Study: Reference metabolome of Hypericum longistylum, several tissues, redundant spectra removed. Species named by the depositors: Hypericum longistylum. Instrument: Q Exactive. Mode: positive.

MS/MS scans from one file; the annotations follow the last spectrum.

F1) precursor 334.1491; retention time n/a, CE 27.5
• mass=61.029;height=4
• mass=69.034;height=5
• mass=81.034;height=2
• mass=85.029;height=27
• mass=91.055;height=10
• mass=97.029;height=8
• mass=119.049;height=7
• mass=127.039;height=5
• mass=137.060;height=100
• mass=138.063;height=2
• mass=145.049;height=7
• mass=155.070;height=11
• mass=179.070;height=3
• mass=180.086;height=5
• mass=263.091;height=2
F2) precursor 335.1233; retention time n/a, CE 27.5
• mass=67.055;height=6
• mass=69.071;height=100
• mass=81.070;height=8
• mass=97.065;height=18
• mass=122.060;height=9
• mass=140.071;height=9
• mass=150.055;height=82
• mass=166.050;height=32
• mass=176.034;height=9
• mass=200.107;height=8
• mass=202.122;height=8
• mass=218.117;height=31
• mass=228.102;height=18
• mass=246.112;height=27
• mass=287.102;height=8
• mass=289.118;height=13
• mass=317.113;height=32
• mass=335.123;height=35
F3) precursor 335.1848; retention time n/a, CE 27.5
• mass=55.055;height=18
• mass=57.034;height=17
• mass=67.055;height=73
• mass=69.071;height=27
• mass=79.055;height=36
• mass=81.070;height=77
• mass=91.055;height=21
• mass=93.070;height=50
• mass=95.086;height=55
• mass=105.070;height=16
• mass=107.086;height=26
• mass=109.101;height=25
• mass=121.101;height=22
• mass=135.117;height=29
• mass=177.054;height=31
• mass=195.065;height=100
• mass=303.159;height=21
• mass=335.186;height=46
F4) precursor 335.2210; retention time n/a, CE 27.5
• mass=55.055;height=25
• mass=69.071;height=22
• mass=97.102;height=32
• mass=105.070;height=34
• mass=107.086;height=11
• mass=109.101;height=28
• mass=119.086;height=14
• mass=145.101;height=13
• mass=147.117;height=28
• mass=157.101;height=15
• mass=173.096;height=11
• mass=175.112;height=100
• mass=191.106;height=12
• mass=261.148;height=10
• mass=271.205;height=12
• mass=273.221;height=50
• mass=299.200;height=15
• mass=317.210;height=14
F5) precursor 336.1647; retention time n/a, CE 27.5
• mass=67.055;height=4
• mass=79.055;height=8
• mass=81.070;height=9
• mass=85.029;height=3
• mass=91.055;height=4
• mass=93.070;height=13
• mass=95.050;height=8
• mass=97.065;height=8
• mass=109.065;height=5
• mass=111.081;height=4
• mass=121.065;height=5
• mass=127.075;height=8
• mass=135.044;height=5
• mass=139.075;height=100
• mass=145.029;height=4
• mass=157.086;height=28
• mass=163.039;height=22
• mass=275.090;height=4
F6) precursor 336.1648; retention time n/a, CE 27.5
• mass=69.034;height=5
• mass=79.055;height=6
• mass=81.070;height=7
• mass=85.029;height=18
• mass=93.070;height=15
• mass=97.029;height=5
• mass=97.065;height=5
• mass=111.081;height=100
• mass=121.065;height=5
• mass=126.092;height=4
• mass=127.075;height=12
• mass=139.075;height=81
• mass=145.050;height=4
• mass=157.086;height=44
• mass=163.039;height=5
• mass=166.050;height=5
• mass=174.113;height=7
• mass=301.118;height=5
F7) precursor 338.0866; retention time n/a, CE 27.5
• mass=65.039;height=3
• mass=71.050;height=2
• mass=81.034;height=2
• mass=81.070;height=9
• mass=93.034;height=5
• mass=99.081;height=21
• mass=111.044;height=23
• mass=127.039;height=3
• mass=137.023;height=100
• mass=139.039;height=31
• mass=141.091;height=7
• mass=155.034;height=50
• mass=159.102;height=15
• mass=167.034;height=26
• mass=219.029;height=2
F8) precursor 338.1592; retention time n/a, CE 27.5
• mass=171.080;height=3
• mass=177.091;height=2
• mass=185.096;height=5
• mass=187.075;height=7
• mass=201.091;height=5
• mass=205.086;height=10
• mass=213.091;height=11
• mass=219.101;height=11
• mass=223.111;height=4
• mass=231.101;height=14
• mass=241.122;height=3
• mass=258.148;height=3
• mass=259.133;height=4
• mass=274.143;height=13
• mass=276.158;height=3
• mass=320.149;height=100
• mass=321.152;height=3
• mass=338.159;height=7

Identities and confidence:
F1 (334.1491): Ion C14H24NO8+, likely [M+NH4]+ of C14H20O8; structure open. Confidence 0.99.
Chance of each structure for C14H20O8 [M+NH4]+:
  2-Hydroxy-4-(2-hydroxyethyl)phenyl-beta-D-glucopyranoside, OCCc1ccc(OC2OC(CO)C(O)C(O)C2O)c(O)c1, p=20%
  Cimidahurinine, OCCc1ccc(O)c(OC2OC(CO)C(O)C(O)C2O)c1, p=9%
  something else, p=71%
Fragment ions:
  69.034 = C4H5O+
  85.029 = C4H5O2+
  91.055 = C7H7+
  97.029 = C5H5O2+
  119.049 = C8H7O+
  127.039 = C6H7O3+
  137.060 = C8H9O2+
  145.049 = C6H9O4+
  155.070 = C8H11O3+
  180.086 = C6H14NO5+
F2 (335.1233): Ion formula C16H19N2O6+; adduct and structure open. Confidence 0.95.
Fragment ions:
  67.055 = C5H7+
  69.071 = C5H9+
  81.070 = C6H9+
  97.065 = C6H9O+
  122.060 = C7H8NO+
  140.071 = C7H10NO2+
  150.055 = C8H8NO2+
  166.050 = C8H8NO3+
  176.034 = C9H6NO3+
  200.107 = C13H14NO+
  202.122 = C13H16NO+
  218.117 = C13H16NO2+
  228.102 = C14H14NO2+
  246.112 = C14H16NO3+ (C2H3NO3 lost)
  287.102 = C15H15N2O4+ (CH4O2 lost)
  289.118 = C15H17N2O4+ (CH2O2 lost)
  317.113 = C16H17N2O5+ (H2O lost)
  335.123 = C16H19N2O6+ (precursor)
F3 (335.1848): Ion formula C19H27O5+; adduct and structure open.
Fragment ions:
  55.055 = C4H7+
  57.034 = C3H5O+
  67.055 = C5H7+
  69.071 = C5H9+
  79.055 = C6H7+
  81.070 = C6H9+
  91.055 = C7H7+
  93.070 = C7H9+
  95.086 = C7H11+
  105.070 = C8H9+
  107.086 = C8H11+
  109.101 = C8H13+
  121.101 = C9H13+
  135.117 = C10H15+
  177.054 = C10H9O3+
  195.065 = C10H11O4+
  303.159 = C18H23O4+ (CH4O lost)
  335.186 = C19H27O5+ (precursor)
F4 (335.2210): Ion formula C20H31O4+; adduct and structure open. Confidence 1.00.
Fragment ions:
  55.055 = C4H7+
  69.071 = C5H9+
  97.102 = C7H13+
  105.070 = C8H9+
  107.086 = C8H11+
  109.101 = C8H13+
  119.086 = C9H11+
  145.101 = C11H13+
  147.117 = C11H15+
  157.101 = C12H13+
  173.096 = C12H13O+
  175.112 = C12H15O+
  191.106 = C12H15O2+
  261.148 = C16H21O3+ (C4H10O lost)
  271.205 = C19H27O+ (CH2O2 + H2O lost)
  273.221 = C19H29O+ (CH2O3 lost)
  299.200 = C20H27O2+ (2 H2O lost)
F5 (336.1647): Ion C14H26NO8+, likely [M+NH4]+ of C14H22O8; structure open. Confidence 0.98.
Fragment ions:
  79.055 = C6H7+
  81.070 = C6H9+
  93.070 = C7H9+
  95.050 = C6H7O+
  97.065 = C6H9O+
  109.065 = C7H9O+
  121.065 = C8H9O+
  127.075 = C7H11O2+
  135.044 = C8H7O2+
  139.075 = C8H11O2+
  157.086 = C8H13O3+
  163.039 = C9H7O3+
F6 (336.1648): Ion C14H26NO8+, likely [M+NH4]+ of C14H22O8; structure open. Confidence 0.96.
Fragment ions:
  69.034 = C4H5O+
  79.055 = C6H7+
  81.070 = C6H9+
  85.029 = C4H5O2+
  93.070 = C7H9+
  97.029 = C5H5O2+
  97.065 = C6H9O+
  111.081 = C7H11O+
  121.065 = C8H9O+
  127.075 = C7H11O2+
  139.075 = C8H11O2+
  145.050 = C6H9O4+
  157.086 = C8H13O3+
  163.039 = C9H7O3+
  166.050 = C8H8NO3+
  174.113 = C8H16NO3+
F7 (338.0866): Ion formula C15H16NO8+; adduct and structure open.
Fragment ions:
  81.070 = C6H9+
  93.034 = C6H5O+
  99.081 = C6H11O+
  111.044 = C6H7O2+
  137.023 = C7H5O3+
  139.039 = C7H7O3+
  155.034 = C7H7O4+
  167.034 = C8H7O4+
F8 (338.1592): Ion C17H24NO6+, likely [M+H]+ of C17H23NO6; structure open.
Fragment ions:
  185.096 = C13H13O+
  187.075 = C12H11O2+
  201.091 = C13H13O2+
  205.086 = C12H13O3+
  213.091 = C14H13O2+
  219.101 = C13H15O3+
  231.101 = C14H15O3+
  274.143 = C16H20NO3+ (CH2O2 + H2O lost)
  320.149 = C17H22NO5+ (H2O lost)
  338.159 = C17H24NO6+ (precursor)
